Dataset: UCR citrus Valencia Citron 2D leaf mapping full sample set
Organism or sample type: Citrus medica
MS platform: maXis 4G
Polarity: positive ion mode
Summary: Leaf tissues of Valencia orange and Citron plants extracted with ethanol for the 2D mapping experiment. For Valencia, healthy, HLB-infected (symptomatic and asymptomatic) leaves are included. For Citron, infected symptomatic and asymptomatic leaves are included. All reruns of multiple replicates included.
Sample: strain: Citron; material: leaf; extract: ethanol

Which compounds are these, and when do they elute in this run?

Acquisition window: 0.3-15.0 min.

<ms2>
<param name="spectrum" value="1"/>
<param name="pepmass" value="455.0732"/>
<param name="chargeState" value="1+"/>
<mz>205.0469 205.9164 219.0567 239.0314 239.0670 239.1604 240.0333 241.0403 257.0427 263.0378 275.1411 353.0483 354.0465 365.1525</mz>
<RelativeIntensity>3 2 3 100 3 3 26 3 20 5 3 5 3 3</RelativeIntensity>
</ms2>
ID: The ion is C24H16NaO8+. Class: Coumarins and derivatives. Confidence 0.99. Retention 4.4 min.

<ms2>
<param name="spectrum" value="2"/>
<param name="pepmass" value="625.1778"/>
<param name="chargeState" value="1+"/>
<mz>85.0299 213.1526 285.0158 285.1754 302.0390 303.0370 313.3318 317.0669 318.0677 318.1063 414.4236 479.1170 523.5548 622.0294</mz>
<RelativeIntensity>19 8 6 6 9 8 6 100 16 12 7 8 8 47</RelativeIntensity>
<ann>"" "" "" "" "" "" "" "C16H13O7+" "" "" "" "C22H23O12+ loss of C6H10O4" "" ""</ann>
</ms2>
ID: The ion is C28H33O16+. Class: Flavonoids. Confidence 0.99. Retention 2.7 min.

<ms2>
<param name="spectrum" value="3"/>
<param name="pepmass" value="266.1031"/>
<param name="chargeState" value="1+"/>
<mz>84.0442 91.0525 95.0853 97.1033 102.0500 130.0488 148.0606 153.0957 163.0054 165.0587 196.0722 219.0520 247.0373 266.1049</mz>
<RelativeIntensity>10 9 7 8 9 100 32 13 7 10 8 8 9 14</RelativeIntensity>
<ann>"C4H6NO+ loss of C9H10O4" "" "C7H11+ loss of C6H5NO5" "" "" "C5H8NO3+ loss of C8H8O2" "C5H10NO4+ loss of C8H6O" "" "" "" "" "" "" ""</ann>
</ms2>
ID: Likely formula C13H15NO5 ([M+H]+, ion C13H16NO5+). Class: Carboxylic acids and derivatives. Confidence 0.97. Retention 1.9 min.
Possible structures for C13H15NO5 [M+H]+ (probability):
  N-Phenylacetylglutamic acid, O=C(O)CCC(NC(=O)Cc1ccccc1)C(=O)O: 44%
  not listed: 56%

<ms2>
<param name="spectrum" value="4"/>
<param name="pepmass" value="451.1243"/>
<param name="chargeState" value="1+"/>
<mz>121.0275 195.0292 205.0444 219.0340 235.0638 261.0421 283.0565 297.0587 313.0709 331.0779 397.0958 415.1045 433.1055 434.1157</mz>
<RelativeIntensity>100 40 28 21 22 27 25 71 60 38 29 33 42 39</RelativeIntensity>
<ann>"C7H5O2+" "C9H7O5+" "" "C4H11O10+" "" "" "" "C13H13O8+ loss of C8H10O3" "C17H13O6+ loss of C4H10O5" "C17H15O7+ loss of C4H8O4" "" "C21H19O9+ loss of 2 H2O" "" ""</ann>
</ms2>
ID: Likely formula C21H22O11 ([M+H]+, ion C21H23O11+). Confidence 0.96. Retention 1.9 min.
Possible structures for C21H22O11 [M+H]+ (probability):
  6C-glucosyl-2-hydroxynaringenin, O=C(CC(=O)c1c(O)cc(O)c(C2OC(CO)C(O)C(O)C2O)c1O)c1ccc(O)cc1: 41%
  O=C1CC(O)(c2ccc(O)cc2)Oc2c1c(O)cc(O)c2C1OC(CO)C(O)C(O)C1O: 8%
  not listed: 51%

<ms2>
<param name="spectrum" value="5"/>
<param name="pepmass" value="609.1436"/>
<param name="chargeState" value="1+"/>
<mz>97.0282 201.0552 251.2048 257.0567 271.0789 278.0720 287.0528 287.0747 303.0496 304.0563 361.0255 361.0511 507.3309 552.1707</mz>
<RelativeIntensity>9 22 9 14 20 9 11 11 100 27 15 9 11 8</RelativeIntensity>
<ann>"C5H5O2+" "C12H9O3+" "" "" "C12H15O7+" "" "C15H11O6+" "C12H15O8+" "C15H11O7+" "" "C9H13O15+" "" "" ""</ann>
</ms2>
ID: The ion is C27H29O16+. Confidence 0.98. Retention 2.6 min.

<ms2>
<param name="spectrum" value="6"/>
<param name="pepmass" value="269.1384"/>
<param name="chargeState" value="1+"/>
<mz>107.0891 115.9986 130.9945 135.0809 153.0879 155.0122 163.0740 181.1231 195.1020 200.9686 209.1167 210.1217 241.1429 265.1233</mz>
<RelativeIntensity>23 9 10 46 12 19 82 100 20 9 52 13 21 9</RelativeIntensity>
<ann>"" "" "" "C9H11O+ loss of C5H10O4" "" "" "C10H11O2+ loss of C4H10O3" "C11H17O2+ loss of C3H4O3" "C11H15O3+ loss of C3H6O2" "" "C12H17O3+ loss of C2H4O2" "" "C13H21O4+ loss of CO" ""</ann>
</ms2>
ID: The ion is C14H21O5+. Confidence 1.00. Retention 5.8 min.

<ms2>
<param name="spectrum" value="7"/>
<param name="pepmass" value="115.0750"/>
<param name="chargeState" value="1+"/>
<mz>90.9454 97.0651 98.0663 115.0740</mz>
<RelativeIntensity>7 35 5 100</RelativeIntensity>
<ann>"" "C6H9O+ loss of H2O" "" "C6H11O2+ (precursor)"</ann>
</ms2>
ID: Likely formula C6H10O2 ([M+H]+, ion C6H11O2+). Confidence 0.92. Retention 1.5 min.
Possible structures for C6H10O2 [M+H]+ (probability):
  Hexane-2,5-dione, CC(=O)CCC(C)=O: 18%
  5-Hexanolide, CC1CCCC(=O)O1: 4%
  Gamma-Caprolactone, CCC1CCC(=O)O1: 3%
  not listed: 75%

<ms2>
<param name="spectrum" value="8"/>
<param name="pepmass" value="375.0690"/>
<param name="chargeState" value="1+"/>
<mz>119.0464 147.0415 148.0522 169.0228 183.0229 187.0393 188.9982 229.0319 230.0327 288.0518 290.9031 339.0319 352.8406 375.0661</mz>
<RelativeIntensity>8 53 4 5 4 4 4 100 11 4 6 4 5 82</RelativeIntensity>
<ann>"C6H8NaO+" "C7H8NaO2+" "" "" "" "" "" "" "" "" "" "" "" "C16H16NaO9+ (precursor)"</ann>
</ms2>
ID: Likely formula C16H16O9 ([M+Na]+, ion C16H16NaO9+). Confidence 0.97. Retention 2.9 min.
Possible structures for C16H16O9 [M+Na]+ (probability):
  COC(=O)C(CC(=O)O)C(OC(=O)C=Cc1ccc(O)cc1)C(=O)O (in silico): 10%
  COC(=O)CC(C(=O)O)C(OC(=O)C=Cc1ccc(O)cc1)C(=O)O: 9%
  not listed: 81%

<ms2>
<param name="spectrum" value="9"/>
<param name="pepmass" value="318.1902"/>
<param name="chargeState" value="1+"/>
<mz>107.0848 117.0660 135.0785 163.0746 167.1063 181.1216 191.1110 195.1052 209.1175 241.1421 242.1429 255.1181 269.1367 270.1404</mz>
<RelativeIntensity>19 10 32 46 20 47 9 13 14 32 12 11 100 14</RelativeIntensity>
<ann>"C8H11+" "" "" "C10H11O2+ loss of C5H17NO4" "C10H15O2+ loss of C5H13NO4" "C11H17O2+ loss of C4H11NO4" "" "" "C12H17O3+ loss of C3H11NO3" "C13H21O4+ loss of C2H7NO2" "" "" "C14H21O5+ loss of CH7NO" ""</ann>
</ms2>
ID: Likely formula C15H24O6 ([M+NH4]+, ion C15H28NO6+). Confidence 0.95. Retention 5.7 min.

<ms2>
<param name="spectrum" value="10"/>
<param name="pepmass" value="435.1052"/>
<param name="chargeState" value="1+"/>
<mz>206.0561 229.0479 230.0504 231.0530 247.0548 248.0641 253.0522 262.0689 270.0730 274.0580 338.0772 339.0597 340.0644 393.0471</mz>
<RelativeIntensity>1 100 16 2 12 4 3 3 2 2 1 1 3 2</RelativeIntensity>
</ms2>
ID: The ion is C22H20NaO8+. Confidence 0.99. Retention 4.2 min.

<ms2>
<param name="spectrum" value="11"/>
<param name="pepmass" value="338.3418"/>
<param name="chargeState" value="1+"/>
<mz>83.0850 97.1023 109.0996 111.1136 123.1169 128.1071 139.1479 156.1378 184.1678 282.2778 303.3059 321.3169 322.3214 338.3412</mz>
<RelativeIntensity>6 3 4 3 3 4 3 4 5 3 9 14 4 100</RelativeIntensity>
<ann>"C6H11+" "" "C8H13+" "" "C9H15+" "C7H14NO+" "C10H19+ loss of C12H25NO" "C9H18NO+ loss of C13H26" "C11H22NO+ loss of C11H22" "C18H36NO+ loss of C4H8" "C22H39+ loss of H2O + NH3" "C22H41O+ loss of NH3" "" "C22H44NO+ (precursor)"</ann>
</ms2>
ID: Likely formula C22H43NO ([M+H]+, ion C22H44NO+). Class: Fatty Acyls. Confidence 0.96. Retention 11.4 min.

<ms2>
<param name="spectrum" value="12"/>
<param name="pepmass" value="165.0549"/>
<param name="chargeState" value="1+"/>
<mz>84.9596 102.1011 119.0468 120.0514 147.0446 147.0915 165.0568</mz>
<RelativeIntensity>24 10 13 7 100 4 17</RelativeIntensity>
<ann>"" "" "" "" "C9H7O2+ loss of H2O" "" ""</ann>
</ms2>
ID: The ion is C9H9O3+. Class: Cinnamic acids and derivatives. Confidence 1.00. Retention 2.9 min.

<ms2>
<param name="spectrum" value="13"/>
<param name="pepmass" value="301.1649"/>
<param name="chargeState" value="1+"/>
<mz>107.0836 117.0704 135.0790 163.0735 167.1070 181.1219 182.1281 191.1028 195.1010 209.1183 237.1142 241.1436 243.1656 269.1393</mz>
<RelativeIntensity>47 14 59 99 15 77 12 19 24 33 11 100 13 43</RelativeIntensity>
<ann>"" "C9H9+ loss of C6H16O6" "C9H11O+ loss of C6H14O5" "C10H11O2+ loss of C5H14O4" "C10H15O2+ loss of C5H10O4" "C11H17O2+ loss of C4H8O4" "" "" "C11H15O3+ loss of C4H10O3" "C12H17O3+ loss of C3H8O3" "" "C13H21O4+ loss of C2H4O2" "" "C14H21O5+ loss of CH4O"</ann>
</ms2>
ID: Likely formula C15H24O6 ([M+H]+, ion C15H25O6+). Confidence 0.96. Retention 5.7 min.

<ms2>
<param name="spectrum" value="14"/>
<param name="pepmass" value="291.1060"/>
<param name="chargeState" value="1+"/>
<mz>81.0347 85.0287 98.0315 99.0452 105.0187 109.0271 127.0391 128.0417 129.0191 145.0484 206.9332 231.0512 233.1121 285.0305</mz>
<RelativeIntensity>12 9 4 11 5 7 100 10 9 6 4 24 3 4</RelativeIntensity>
<ann>"" "C4H5O2+" "" "" "C3H5O4+ loss of C9H14O4" "C6H5O2+ loss of C6H14O6" "C6H7O3+ loss of C6H12O5" "" "C5H5O4+ loss of C7H14O4" "C6H9O4+ loss of C6H10O4" "" "C9H11O7+ loss of C3H8O" "" ""</ann>
</ms2>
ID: The ion is C12H19O8+. Class: Organooxygen compounds. Confidence 1.00. Retention 1.4 min.
Possible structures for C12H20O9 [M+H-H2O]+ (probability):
  CC(C)OC1OC(COC(=O)CC(=O)O)C(O)C(O)C1O (in silico): 18%
  not listed: 82%

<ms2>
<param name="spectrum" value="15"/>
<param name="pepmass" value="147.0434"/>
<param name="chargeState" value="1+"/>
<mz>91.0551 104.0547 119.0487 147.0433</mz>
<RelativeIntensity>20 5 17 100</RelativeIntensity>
<ann>"C7H7+ loss of C2O2" "" "C8H7O+ loss of CO" "C9H7O2+ (precursor)"</ann>
</ms2>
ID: The ion is C9H7O2+. May be an in-source fragment. Confidence 1.00. Retention 3.0 min.
